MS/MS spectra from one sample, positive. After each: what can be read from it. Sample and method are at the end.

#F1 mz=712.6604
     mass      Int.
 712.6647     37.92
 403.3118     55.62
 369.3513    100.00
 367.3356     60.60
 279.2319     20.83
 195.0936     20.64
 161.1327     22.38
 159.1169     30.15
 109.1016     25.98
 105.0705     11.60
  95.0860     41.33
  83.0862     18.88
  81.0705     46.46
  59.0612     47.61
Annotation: Ion formula C47H86NO3+; adduct and structure open. Likely class: Steroids and steroid derivatives. Estimated probability 0.98. Retention time: 12.4 min.
Fragment ions: 712.6647 precursor; 403.3118 C25H41NO3+•; 369.3513 C27H45+; 367.3356 C27H43+; 279.2319 C18H31O2+; 161.1327 C12H17+; 159.1169 C12H15+; 109.1016 C8H13+; 105.0705 C8H9+; 95.0860 C7H11+; 83.0862 C6H11+; 81.0705 C6H9+

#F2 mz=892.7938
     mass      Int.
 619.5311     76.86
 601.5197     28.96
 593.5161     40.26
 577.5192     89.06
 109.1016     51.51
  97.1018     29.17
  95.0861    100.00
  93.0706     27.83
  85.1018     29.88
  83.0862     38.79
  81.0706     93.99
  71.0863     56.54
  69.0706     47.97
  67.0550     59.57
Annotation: Tentative composition C55H106NO7+. Retention time: 12.5 min.
Fragment ions: 619.5311 C39H71O5+; 593.5161 C37H69O5+; 577.5192 C37H69O4+; 109.1016 C8H13+; 97.1018 C7H13+; 95.0861 C7H11+; 93.0706 C7H9+; 85.1018 C6H13+; 83.0862 C6H11+; 81.0706 C6H9+; 71.0863 C5H11+; 69.0706 C5H9+; 67.0550 C5H7+

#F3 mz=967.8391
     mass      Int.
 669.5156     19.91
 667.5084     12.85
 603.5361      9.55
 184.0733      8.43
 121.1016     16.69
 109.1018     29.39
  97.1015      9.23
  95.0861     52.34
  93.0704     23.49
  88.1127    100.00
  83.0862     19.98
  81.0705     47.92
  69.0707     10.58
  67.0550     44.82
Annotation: Ion formula C61H111N2O6+; adduct and structure open. Another ion of the same compound would help confirm this. Estimated probability 0.94. Retention time: 13.1 min.
Fragment ions: 669.5156 C42H69O6+; 121.1016 C9H13+; 109.1018 C8H13+; 97.1015 C7H13+; 95.0861 C7H11+; 93.0704 C7H9+; 88.1127 C5H14N+; 83.0862 C6H11+; 81.0705 C6H9+; 69.0707 C5H9+; 67.0550 C5H7+

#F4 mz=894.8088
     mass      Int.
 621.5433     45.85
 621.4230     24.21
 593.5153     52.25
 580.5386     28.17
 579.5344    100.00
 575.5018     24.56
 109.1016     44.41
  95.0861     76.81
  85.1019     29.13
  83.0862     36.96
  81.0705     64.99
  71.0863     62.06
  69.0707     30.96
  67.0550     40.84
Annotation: Ion formula C55H108NO7+; adduct and structure open. Likely class: Glycerolipids. Estimated probability 0.96. Retention time: 12.7 min.
Fragment ions: 621.5433 C39H73O5+; 593.5153 C37H69O5+; 579.5344 C37H71O4+; 109.1016 C8H13+; 95.0861 C7H11+; 85.1019 C6H13+; 83.0862 C6H11+; 81.0705 C6H9+; 71.0863 C5H11+; 69.0707 C5H9+; 67.0550 C5H7+

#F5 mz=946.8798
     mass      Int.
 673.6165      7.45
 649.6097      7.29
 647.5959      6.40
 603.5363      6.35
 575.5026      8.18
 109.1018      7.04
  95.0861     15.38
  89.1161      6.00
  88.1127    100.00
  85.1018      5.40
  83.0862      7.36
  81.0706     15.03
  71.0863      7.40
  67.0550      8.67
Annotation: Ion formula C60H116NO6+; adduct and structure open. Likely class: Glycerolipids. Estimated probability 0.95. Retention time: 13.9 min.
Fragment ions: 673.6165 C44H81O4+; 647.5959 C42H79O4+; 603.5363 C39H71O4+; 575.5026 C37H67O4+; 109.1018 C8H13+; 95.0861 C7H11+; 85.1018 C6H13+; 83.0862 C6H11+; 81.0706 C6H9+; 71.0863 C5H11+; 67.0550 C5H7+

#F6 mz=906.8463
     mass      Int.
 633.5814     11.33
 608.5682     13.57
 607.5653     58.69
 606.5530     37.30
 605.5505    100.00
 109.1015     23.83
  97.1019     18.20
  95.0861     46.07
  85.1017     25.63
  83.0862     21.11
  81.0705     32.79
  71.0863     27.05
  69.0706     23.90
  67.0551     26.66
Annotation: Ion formula C57H112NO6+; adduct and structure open. Likely class: Glycerolipids. Estimated probability 1.00. Retention time: 13.8 min.
Fragment ions: 633.5814 C41H77O4+; 607.5653 C39H75O4+; 605.5505 C39H73O4+; 109.1015 C8H13+; 97.1019 C7H13+; 95.0861 C7H11+; 85.1017 C6H13+; 83.0862 C6H11+; 81.0705 C6H9+; 71.0863 C5H11+; 69.0706 C5H9+; 67.0551 C5H7+

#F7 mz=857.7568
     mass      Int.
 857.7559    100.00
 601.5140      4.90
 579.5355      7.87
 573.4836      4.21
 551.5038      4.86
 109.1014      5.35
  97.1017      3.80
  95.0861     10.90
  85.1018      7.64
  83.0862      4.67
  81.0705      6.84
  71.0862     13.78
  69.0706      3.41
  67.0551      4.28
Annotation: Tentative composition C53H102NaO6+. Retention time: 13.5 min.
Fragment ions: 857.7559 precursor; 573.4836 C35H66NaO4+; 109.1014 C8H13+; 97.1017 C7H13+; 95.0861 C7H11+; 85.1018 C6H13+; 83.0862 C6H11+; 81.0705 C6H9+; 71.0862 C5H11+; 69.0706 C5H9+; 67.0551 C5H7+

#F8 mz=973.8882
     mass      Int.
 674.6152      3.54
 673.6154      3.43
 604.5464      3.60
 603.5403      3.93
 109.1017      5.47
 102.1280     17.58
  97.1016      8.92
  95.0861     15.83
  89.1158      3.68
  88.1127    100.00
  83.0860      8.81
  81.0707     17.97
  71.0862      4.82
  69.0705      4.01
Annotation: Ion formula C61H117N2O6+; adduct and structure open. Another ion of the same compound would help confirm this. Estimated probability 0.98. Retention time: 13.8 min.
Fragment ions: 109.1017 C8H13+; 102.1280 C6H16N+; 97.1016 C7H13+; 95.0861 C7H11+; 88.1127 C5H14N+; 83.0860 C6H11+; 81.0707 C6H9+; 71.0862 C5H11+; 69.0705 C5H9+

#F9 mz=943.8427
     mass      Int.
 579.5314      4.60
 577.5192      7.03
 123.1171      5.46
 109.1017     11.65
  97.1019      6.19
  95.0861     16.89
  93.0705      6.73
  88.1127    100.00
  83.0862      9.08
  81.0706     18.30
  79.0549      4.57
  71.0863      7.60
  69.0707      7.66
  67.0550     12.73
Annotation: Ion formula C59H111N2O6+; adduct and structure open. Another ion of the same compound would help confirm this. Estimated probability 0.98. Retention time: 13.4 min.
Fragment ions: 123.1171 C9H15+; 109.1017 C8H13+; 97.1019 C7H13+; 95.0861 C7H11+; 93.0705 C7H9+; 88.1127 C5H14N+; 83.0862 C6H11+; 81.0706 C6H9+; 79.0549 C6H7+; 71.0863 C5H11+; 69.0707 C5H9+; 67.0550 C5H7+

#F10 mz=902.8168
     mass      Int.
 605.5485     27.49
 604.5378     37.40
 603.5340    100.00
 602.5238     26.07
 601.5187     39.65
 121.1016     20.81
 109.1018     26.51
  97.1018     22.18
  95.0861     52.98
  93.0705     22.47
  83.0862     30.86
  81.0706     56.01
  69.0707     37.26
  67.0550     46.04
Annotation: Ion formula C55H109NNaO6+; adduct and structure open. Another ion of the same compound would help confirm this. Estimated probability 0.94. Retention time: 13.8 min.
Fragment ions: 603.5340 C37H72NaO4+; 601.5187 C37H70NaO4+; 121.1016 C9H13+; 109.1018 C8H13+; 97.1018 C7H13+; 95.0861 C7H11+; 93.0705 C7H9+; 83.0862 C6H11+; 81.0706 C6H9+; 69.0707 C5H9+; 67.0550 C5H7+

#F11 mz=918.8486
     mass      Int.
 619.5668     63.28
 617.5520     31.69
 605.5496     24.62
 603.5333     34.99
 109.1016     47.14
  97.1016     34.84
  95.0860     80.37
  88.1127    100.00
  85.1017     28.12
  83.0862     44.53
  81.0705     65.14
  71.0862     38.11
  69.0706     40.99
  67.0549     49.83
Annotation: Ion formula C58H112NO6+; adduct and structure open. Likely class: Glycerolipids. Estimated probability 0.98. Retention time: 13.6 min.
Fragment ions: 619.5668 C40H75O4+; 617.5520 C40H73O4+; 605.5496 C39H73O4+; 603.5333 C39H71O4+; 109.1016 C8H13+; 97.1016 C7H13+; 95.0860 C7H11+; 85.1017 C6H13+; 83.0862 C6H11+; 81.0705 C6H9+; 71.0862 C5H11+; 69.0706 C5H9+; 67.0549 C5H7+

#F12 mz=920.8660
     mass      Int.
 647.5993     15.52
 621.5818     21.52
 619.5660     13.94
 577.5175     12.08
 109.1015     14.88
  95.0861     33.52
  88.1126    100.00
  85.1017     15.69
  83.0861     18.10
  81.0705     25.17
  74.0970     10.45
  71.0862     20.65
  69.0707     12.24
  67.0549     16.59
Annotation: Ion formula C58H114NO6+; adduct and structure open. Likely class: Glycerolipids. Estimated probability 0.98. Retention time: 13.9 min.
Fragment ions: 647.5993 C42H79O4+; 621.5818 C40H77O4+; 619.5660 C40H75O4+; 577.5175 C37H69O4+; 109.1015 C8H13+; 95.0861 C7H11+; 85.1017 C6H13+; 83.0861 C6H11+; 81.0705 C6H9+; 71.0862 C5H11+; 69.0707 C5H9+; 67.0549 C5H7+

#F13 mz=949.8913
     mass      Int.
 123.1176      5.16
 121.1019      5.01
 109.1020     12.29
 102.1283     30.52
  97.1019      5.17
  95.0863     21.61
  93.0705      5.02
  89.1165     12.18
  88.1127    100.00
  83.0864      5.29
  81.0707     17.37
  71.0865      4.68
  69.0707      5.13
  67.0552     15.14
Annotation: Ion formula C59H117N2O6+; adduct and structure open. Another ion of the same compound would help confirm this. Estimated probability 0.98. Retention time: 14.0 min.
Fragment ions: 123.1176 C9H15+; 121.1019 C9H13+; 109.1020 C8H13+; 102.1283 C6H16N+; 97.1019 C7H13+; 95.0863 C7H11+; 93.0705 C7H9+; 88.1127 C5H14N+; 83.0864 C6H11+; 81.0707 C6H9+; 71.0865 C5H11+; 69.0707 C5H9+; 67.0552 C5H7+

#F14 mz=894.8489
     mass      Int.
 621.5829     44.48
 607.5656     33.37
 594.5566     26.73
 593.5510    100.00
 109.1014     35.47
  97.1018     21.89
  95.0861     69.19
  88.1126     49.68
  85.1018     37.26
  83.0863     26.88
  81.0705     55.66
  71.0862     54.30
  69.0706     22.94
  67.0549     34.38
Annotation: Ion formula C56H112NO6+; adduct and structure open. Likely class: Glycerolipids. Estimated probability 1.00. Retention time: 13.8 min.
Fragment ions: 621.5829 C40H77O4+; 607.5656 C39H75O4+; 593.5510 C38H73O4+; 109.1014 C8H13+; 97.1018 C7H13+; 95.0861 C7H11+; 85.1018 C6H13+; 83.0863 C6H11+; 81.0705 C6H9+; 71.0862 C5H11+; 69.0706 C5H9+; 67.0549 C5H7+

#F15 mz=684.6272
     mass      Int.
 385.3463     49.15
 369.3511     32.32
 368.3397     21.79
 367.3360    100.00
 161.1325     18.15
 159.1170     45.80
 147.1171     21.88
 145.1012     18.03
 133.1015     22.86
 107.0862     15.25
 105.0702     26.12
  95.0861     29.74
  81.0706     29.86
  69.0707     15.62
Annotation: Ion C45H82NO3+, likely [M+NH4]+ of C45H78O3; structure open. Likely class: Steroids and steroid derivatives. Estimated probability 0.97. Retention time: 12.6 min.
Fragment ions: 385.3463 C27H45O+; 369.3511 C27H45+; 367.3360 C27H43+; 161.1325 C12H17+; 159.1170 C12H15+; 147.1171 C11H15+; 145.1012 C11H13+; 133.1015 C10H13+; 107.0862 C8H11+; 105.0702 C8H9+; 95.0861 C7H11+; 81.0706 C6H9+; 69.0707 C5H9+
Ranked candidates for C45H78O3 [M+NH4]+: CCCCCCCCC=CCCCCCCCC(=O)OC1C=C2CC(O)CCC2(C)C2CCC3(C)C(C(C)CCCC(C)C)CCC3C12: 0.05; CCCCCCCCC=CCCCCCCCC(=O)OC1CC(O)CC2=CCC3C4CCC(C(C)CCCC(C)C)C4(C)CCC3C21C: 0.04; CCCCCCCCC=CCCCCCCCC(=O)OC1CCC2(C)C(=CC(O)C3C2CCC2(C)C(C(C)CCCC(C)C)CCC32)C1: 0.04; none of these: 0.87

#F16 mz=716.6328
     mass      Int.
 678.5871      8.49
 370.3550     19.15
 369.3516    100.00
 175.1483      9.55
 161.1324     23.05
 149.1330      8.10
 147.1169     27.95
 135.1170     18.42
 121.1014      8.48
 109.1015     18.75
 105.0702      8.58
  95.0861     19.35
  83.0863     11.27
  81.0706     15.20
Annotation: Ion formula C47H83NNaO2+; adduct and structure open. Another ion of the same compound would help confirm this. Estimated probability 0.97. Retention time: 13.2 min.
Fragment ions: 175.1483 C13H19+; 161.1324 C12H17+; 149.1330 C11H17+; 147.1169 C11H15+; 135.1170 C10H15+; 121.1014 C9H13+; 109.1015 C8H13+; 105.0702 C8H9+; 95.0861 C7H11+; 83.0863 C6H11+; 81.0706 C6H9+

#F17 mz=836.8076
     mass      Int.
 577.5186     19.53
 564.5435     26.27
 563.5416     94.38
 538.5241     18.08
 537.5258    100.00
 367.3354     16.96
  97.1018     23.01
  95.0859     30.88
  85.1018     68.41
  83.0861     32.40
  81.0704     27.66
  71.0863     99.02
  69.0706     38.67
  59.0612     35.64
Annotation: Ion formula C53H106NO5+; adduct and structure open. Likely class: Glycerolipids. Estimated probability 1.00. Retention time: 13.6 min.
Fragment ions: 563.5416 C37H71O3+; 538.5241 C34H68NO3+; 537.5258 C35H69O3+; 367.3354 C27H43+; 97.1018 C7H13+; 95.0859 C7H11+; 85.1018 C6H13+; 83.0861 C6H11+; 81.0704 C6H9+; 71.0863 C5H11+; 69.0706 C5H9+

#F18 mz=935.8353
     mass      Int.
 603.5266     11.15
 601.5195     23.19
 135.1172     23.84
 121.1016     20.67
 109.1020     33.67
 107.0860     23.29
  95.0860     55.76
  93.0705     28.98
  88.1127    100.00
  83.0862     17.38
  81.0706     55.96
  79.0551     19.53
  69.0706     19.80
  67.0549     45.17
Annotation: Ion formula C57H111N2O7+; adduct and structure open. Another ion of the same compound would help confirm this. Estimated probability 0.90. Retention time: 12.7 min.
Fragment ions: 603.5266 C38H69NO4+•; 601.5195 C34H69N2O6+; 135.1172 C10H15+; 121.1016 C9H13+; 109.1020 C8H13+; 107.0860 C8H11+; 95.0860 C7H11+; 93.0705 C7H9+; 88.1127 C5H14N+; 83.0862 C6H11+; 81.0706 C6H9+; 79.0551 C6H7+; 69.0706 C5H9+; 67.0549 C5H7+

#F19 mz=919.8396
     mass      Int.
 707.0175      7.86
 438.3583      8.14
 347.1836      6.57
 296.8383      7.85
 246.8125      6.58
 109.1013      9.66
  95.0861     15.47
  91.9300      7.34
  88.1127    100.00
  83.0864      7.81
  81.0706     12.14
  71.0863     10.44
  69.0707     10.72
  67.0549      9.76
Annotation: Ion formula C57H111N2O6+; adduct and structure open. Another ion of the same compound would help confirm this. Estimated probability 0.91. Retention time: 13.5 min.
Fragment ions: 438.3583 C26H48NO4+; 109.1013 C8H13+; 95.0861 C7H11+; 88.1127 C5H14N+; 83.0864 C6H11+; 81.0706 C6H9+; 71.0863 C5H11+; 69.0707 C5H9+; 67.0549 C5H7+

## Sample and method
Organism or sample type: Homo sapiens
Study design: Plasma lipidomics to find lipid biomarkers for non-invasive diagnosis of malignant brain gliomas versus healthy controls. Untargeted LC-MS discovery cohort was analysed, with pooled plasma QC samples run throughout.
Material: plasma
Extract: chloroform/methanol (2:1)
Data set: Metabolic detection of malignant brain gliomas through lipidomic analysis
Tags: Malignant brain gliomas, Lipidomics
